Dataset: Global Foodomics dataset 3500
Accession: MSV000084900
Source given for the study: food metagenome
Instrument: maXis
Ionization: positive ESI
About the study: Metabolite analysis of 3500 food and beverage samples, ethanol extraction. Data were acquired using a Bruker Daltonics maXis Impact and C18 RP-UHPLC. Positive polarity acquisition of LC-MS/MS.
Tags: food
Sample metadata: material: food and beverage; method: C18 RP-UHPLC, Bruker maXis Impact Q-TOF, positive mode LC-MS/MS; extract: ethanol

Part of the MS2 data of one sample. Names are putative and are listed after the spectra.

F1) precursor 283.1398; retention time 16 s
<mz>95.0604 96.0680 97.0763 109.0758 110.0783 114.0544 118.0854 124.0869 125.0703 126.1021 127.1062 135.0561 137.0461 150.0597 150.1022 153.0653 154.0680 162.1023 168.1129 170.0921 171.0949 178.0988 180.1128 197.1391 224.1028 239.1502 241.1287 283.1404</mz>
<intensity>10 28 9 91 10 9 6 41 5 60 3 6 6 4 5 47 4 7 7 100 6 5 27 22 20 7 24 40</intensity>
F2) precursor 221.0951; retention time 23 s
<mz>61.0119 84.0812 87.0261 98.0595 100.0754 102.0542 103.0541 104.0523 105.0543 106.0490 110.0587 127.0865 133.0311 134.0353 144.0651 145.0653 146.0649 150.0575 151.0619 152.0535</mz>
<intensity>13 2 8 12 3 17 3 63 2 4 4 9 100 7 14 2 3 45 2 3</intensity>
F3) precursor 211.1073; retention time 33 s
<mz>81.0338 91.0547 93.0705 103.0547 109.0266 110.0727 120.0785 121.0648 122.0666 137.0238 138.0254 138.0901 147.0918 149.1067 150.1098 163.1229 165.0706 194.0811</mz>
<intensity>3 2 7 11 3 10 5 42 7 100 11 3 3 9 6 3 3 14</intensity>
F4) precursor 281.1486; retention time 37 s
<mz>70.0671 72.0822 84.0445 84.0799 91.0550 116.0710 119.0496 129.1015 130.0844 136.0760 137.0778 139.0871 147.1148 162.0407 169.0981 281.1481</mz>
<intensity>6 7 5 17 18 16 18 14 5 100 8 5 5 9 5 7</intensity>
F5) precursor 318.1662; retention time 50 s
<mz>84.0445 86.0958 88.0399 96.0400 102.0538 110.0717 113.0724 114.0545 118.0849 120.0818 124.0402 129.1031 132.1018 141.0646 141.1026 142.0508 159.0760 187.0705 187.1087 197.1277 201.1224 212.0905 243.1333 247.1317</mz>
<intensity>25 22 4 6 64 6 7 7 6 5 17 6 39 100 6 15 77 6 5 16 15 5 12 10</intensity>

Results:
F1 (283.1398): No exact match. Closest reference: Anserine, Cn1cncc1CC(NC(=O)CCN)C(=O)O ([M+H]+ 241.1295), shifted by +42.0106 (+C2H2O). So [M+H]+ of C12H18N4O4. The link is tentative.
Peak assignments: 95.0604 C5H7N2+ | 97.0763 C5H9N2+ | 109.0758 C6H9N2+ | 114.0544 C5H8NO2+ | 124.0869 C6H10N3+ | 125.0703 C6H9N2O+ | 126.1021 C6H12N3+ | 150.1022 C8H12N3+ | 153.0653 C7H9N2O2+ | 168.1129 C8H14N3O+ | 170.0921 C7H12N3O2+ | 180.1128 C9H14N3O+ | 197.1391 C9H17N4O+ | 224.1028 C10H14N3O3+ | 239.1502 C11H19N4O2+ | 241.1287 C10H17N4O3+ | 283.1404 C12H19N4O4+ (precursor)
F2 (221.0951): C8H17N2O3S+; most likely C8H16N2O3S as [M+H]+. No structure assigned.
Chance of each structure for C8H16N2O3S [M+H]+: Alanyl-methionine, CSCCC(NC(=O)C(C)N)C(=O)O, p=27% | 2-(3-aminopropanoylamino)-4-methylsulfanylbutanoic acid, CSCCC(NC(=O)CCN)C(=O)O, p=19% | none of these, p=54%
Peak assignments: 87.0261 C4H7S+ | 98.0595 C5H8NO+ | 102.0542 C4H8NO2+ | 104.0523 C4H10NS+ | 127.0865 C6H11N2O+ | 133.0311 C5H9O2S+ | 144.0651 C6H10NO3+ | 150.0575 C5H12NO2S+
F3 (211.1073): C10H15N2O3+; most likely C10H14N2O3 as [M+H]+. No structure assigned. Likely class: Benzene and substituted derivatives.
Chance of each structure for C10H14N2O3 [M+H]+: N-(3-aminopropyl)-2,3-dihydroxybenzamide, NCCCNC(=O)c1cccc(O)c1O, p=46% | N-(3-aminopropyl)-2,5-dihydroxybenzamide, NCCCNC(=O)c1cc(O)ccc1O, p=8% | N-(3-aminopropyl)-3,4-dihydroxybenzamide, NCCCNC(=O)c1ccc(O)c(O)c1, p=6% | none of these, p=40%
Peak assignments: 93.0705 C7H9+ | 103.0547 C8H7+ | 121.0648 C8H9O+ | 137.0238 C7H5O3+ | 149.1067 C9H13N2+ | 194.0811 C10H12NO3+
F4 (281.1486): Level 3: C14H20N2O4 | [M+H]+ | Tyrosyl-Valine or isomer | CC(C)C(NC(=O)C(N)Cc1ccc(O)cc1)C(=O)O. Class: Organic acids and derivatives > Carboxylic acids and derivatives.
Peak assignments: 91.0550 C7H7+ | 116.0710 C5H10NO2+ | 119.0496 C8H7O+ | 136.0760 C8H10NO+ | 281.1481 C14H21N2O4+ (precursor)
F5 (318.1662): C13H24N3O6+; most likely C13H23N3O6 as [M+H]+. No structure assigned. Likely class: Carboxylic acids and derivatives.
Chance of each structure for C13H23N3O6 [M+H]+: Gly-Glu-Leu, CC(C)CC(NC(=O)C(CCC(=O)O)NC(=O)CN)C(=O)O, p=12% | Gly-Glu-Ile, CCC(C)C(NC(=O)C(CCC(=O)O)NC(=O)CN)C(=O)O, p=8% | none of these, p=80%
Peak assignments: 84.0445 C4H6NO+ | 86.0958 C5H12N+ | 88.0399 C3H6NO2+ | 102.0538 C4H8NO2+ | 110.0717 C5H8N3+ | 114.0545 C5H8NO2+ | 132.1018 C6H14NO2+ | 141.0646 C6H9N2O2+ | 141.1026 C7H13N2O+ | 159.0760 C6H11N2O3+ | 187.0705 C7H11N2O4+ | 197.1277 C10H17N2O2+ | 201.1224 C9H17N2O3+ | 212.0905 C10H14NO4+ | 243.1333 C11H19N2O4+
